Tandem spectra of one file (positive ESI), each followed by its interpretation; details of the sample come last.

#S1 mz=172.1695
# low
89.9405, 107.9508, 109.1016 [C8H13+ (C2H9NO lost)], 125.9609
# mid
130.9667, 148.9773
# high
116.1074 [C6H14NO+ (C4H8 lost)], 130.1594 [C8H20N+ (C2H2O lost)]
# top
172.1698 [C10H22NO+ (precursor)]
Interpretation: Ion C10H22NO+, likely [M+H]+ of C10H21NO; structure open. RT = 4.8 min.
Possible structures for C10H21NO [M+H]+ (probability): 17% N,N-Dibutylacetamide, CCCCN(CCCC)C(C)=O; 83% none of these

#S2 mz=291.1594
# mid
119.0861 [C9H11+ (C8H12O4 lost)], 133.1016 [C10H13+ (C7H10O4 lost)], 135.0810 [C9H11O+ (C8H12O3 lost)], 143.0859 [C11H11+ (C6H12O4 lost)], 159.1173 [C12H15+ (C5H8O4 lost)], 161.0966 [C11H13O+ (C6H10O3 lost)], 203.1435 [C14H19O+ (C3H4O3 lost)], 213.1267, 231.0658, 273.1861
# high
95.0861 [C7H11+ (C10H12O4 lost)], 107.0861 [C8H11+ (C9H12O4 lost)], 135.1170 [C10H15+ (C7H8O4 lost)], 157.1015 [C12H13+ (C5H10O4 lost)], 171.0810 [C12H11O+ (C5H12O3 lost)], 171.1171 [C13H15+ (C4H8O4 lost)], 175.1122 [C12H15O+ (C5H8O3 lost)], 185.0965 [C13H13O+ (C4H10O3 lost)], 187.1119 [C13H15O+ (C4H8O3 lost)], 189.0909 [C12H13O2+ (C5H10O2 lost)], 189.1278 [C13H17O+ (C4H6O3 lost)], 199.0762, 199.1119 [C14H15O+ (C3H8O3 lost)], 203.1069 [C13H15O2+ (C4H8O2 lost)], 213.0912 [C14H13O2+ (C3H10O2 lost)], 217.0501, 217.0853, 217.1224 [C14H17O2+ (C3H6O2 lost)], 231.1380 [C15H19O2+ (C2H4O2 lost)], 245.1173 [C15H17O3+ (C2H6O lost)], 245.1546 [C16H21O2+ (CH2O2 lost)], 259.0963, 259.1342 [C16H19O3+ (CH4O lost)], 273.1491 [C17H21O3+ (H2O lost)]
# top
231.1018 [C14H15O3+ (C3H8O lost)], 291.1594 [C17H23O4+ (precursor)]
Interpretation: Ion formula C17H23O4+; adduct and structure open. RT = 4.8 min

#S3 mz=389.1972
# mid
121.0654 [C8H9O+], 123.0809 [C8H11O+], 133.1016 [C10H13+], 145.1013 [C11H13+], 151.0759 [C9H11O2+], 157.1016 [C12H13+], 159.0806 [C11H11O+], 173.0964 [C12H13O+], 199.1125 [C14H15O+ (C8H14O5 lost)], 213.1277 [C15H17O+ (C7H12O5 lost)], 215.1075 [C14H15O2+ (C8H14O4 lost)], 251.1434 [C18H19O+ (C4H10O5 lost)], 269.1544 [C18H21O2+ (C4H8O4 lost)], 283.1322, 311.1285 [C19H19O4+ (C3H10O2 lost)], 315.1595 [C19H23O4+ (C3H6O2 lost)], 325.1803 [C21H25O3+ (CH2O2 + H2O lost)], 371.2241
# high
93.0706 [C7H9+], 95.0860 [C7H11+], 107.0863 [C8H11+], 119.0858 [C9H11+], 135.0808 [C9H11O+], 149.0966 [C10H13O+], 161.0962 [C11H13O+], 241.1216, 269.1193 [C17H17O3+ (C5H12O3 lost)], 297.1490 [C19H21O3+ (C3H8O3 lost)], 311.1651 [C20H23O3+ (C2H6O3 lost)], 329.1755 [C20H25O4+ (C2H4O2 lost)], 339.1600 [C21H23O4+ (CH6O2 lost)], 343.1909 [C21H27O4+ (CH2O2 lost)], 357.1701 [C21H25O5+ (CH4O lost)], 371.1855 [C22H27O5+ (H2O lost)]
# top
179.0705 [C10H11O3+], 389.1965 [C22H29O6+ (precursor)]
Interpretation: Ion formula C22H29O6+; adduct and structure open. RT = 4.8 min

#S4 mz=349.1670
# high
95.0861 [C7H11+], 107.0863 [C8H11+], 119.0862 [C9H11+], 121.1014 [C9H13+], 123.0809 [C8H11O+], 123.1173 [C9H15+], 145.1013 [C11H13+], 149.0969 [C10H13O+], 157.1014 [C12H13+ (C7H12O6 lost)], 159.1171 [C12H15+ (C7H10O6 lost)], 161.0961 [C11H13O+ (C8H12O5 lost)], 171.1172 [C13H15+ (C6H10O6 lost)], 173.0961 [C12H13O+ (C7H12O5 lost)], 183.1171 [C14H15+ (C5H10O6 lost)], 187.1120 [C13H15O+ (C6H10O5 lost)], 201.1272 [C14H17O+ (C5H8O5 lost)], 211.1124 [C15H15O+ (C4H10O5 lost)], 215.1065 [C14H15O2+ (C5H10O4 lost)], 225.1284 [C16H17O+ (C3H8O5 lost)], 229.1226 [C15H17O2+ (C4H8O4 lost)], 243.1383 [C16H19O2+ (C3H6O4 lost)], 257.1181 [C16H17O3+ (C3H8O3 lost)], 257.1532, 271.1337 [C17H19O3+ (C2H6O3 lost)], 271.1680, 275.1284 [C16H19O4+ (C3H6O2 lost)], 285.1856, 289.1440 [C17H21O4+ (C2H4O2 lost)], 289.1805, 299.1294 [C18H19O4+ (CH6O2 lost)], 317.1394 [C18H21O5+ (CH4O lost)], 317.1759, 331.1543 [C19H23O5+ (H2O lost)], 331.1914, 332.1517
# top
349.1638 [C19H25O6+ (precursor)]
Interpretation: Ion formula C19H25O6+; adduct and structure open. RT = 4.8 min

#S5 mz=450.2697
# low
97.0654, 311.1489, 325.1651, 329.1588, 401.2170
# mid
83.0499 [C5H7O+], 147.0656 [C6H11O4+], 233.1385 [C11H21O5+], 361.1856 [C17H29O8+ (C4H11NO lost)]
# high
101.0602 [C5H9O2+], 115.0758 [C6H11O2+], 129.0549 [C6H9O3+], 161.0811 [C7H13O4+], 183.1019 [C10H15O3+], 201.1124 [C10H17O4+]
# top
111.0445 [C6H7O2+], 143.0705 [C7H11O3+], 215.1281 [C11H19O4+]
Interpretation: Ion C21H40NO9+, likely [M+NH4]+ of C21H36O9; structure open. RT = 4.8 min

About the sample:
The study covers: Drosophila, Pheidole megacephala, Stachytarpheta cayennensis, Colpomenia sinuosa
Acquired on: Q Exactive
Extract: methanol (100%)
Latitude and longitude as deposited: 21.63 N, 158.04 W
Material: seawater dissolved organic matter
Method: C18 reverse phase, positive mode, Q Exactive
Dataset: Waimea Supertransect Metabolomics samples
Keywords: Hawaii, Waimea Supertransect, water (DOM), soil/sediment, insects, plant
